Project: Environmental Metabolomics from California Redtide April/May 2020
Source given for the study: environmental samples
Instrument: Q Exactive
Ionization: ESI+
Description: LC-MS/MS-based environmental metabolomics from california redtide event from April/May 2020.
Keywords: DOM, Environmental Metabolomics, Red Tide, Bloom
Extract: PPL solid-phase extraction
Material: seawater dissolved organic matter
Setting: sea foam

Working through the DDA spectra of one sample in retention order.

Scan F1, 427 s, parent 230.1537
105.070 5 C8H9+ (loss of C7H11NO)
119.086 9 C9H11+ (loss of C6H9NO)
133.065 9 C9H9O+ (loss of C6H11N)
145.101 27
147.117 37 C11H15+ (loss of C4H5NO)
156.094 6
171.117 10 C13H15+ (loss of C2H5NO)
189.127 93 C13H17O+ (loss of C2H3N)
195.138 5
230.154 100 precursor
Result: The ion is C15H20NO+.

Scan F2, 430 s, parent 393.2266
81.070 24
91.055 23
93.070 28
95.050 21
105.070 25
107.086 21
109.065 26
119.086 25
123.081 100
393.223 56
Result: Unknown.

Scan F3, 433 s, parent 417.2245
81.070 7 C6H9+
93.070 6 C7H9+
105.070 8 C8H9+
107.086 6 C8H11+
109.065 6 C7H9O+
119.086 6 C9H11+
133.101 6
145.101 6
399.214 10 C22H32NaO5+ (loss of H2O)
417.224 100 precursor
Result: Likely formula C22H34O6 ([M+Na]+, ion C22H34NaO6+).
Possible structures for C22H34O6 [M+Na]+ (probability): CCC(O)C=CC1OC(C(O)CC=CCC=CCC=CCCC(=O)O)CC1O (0.07) | delta18-13-NeuroF, CCC(O)C=CC(O)C1CC(O)C(CC=CCC=CCC=CCCC(=O)O)O1 (0.05) | CCC=CCC(O)C=CC1OC(C(O)CC=CCC=CCCC(=O)O)CC1O (0.05) | CCC=CCC(O)C1CC(O)C(C=CC(O)CC=CCC=CCCC(=O)O)O1 (0.05) | something else (0.78)

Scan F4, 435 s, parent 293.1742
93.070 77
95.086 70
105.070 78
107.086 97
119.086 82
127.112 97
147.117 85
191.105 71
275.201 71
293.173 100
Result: Unknown.

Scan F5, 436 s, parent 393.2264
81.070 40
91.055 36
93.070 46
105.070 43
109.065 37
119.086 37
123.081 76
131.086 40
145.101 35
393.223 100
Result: Unassigned.
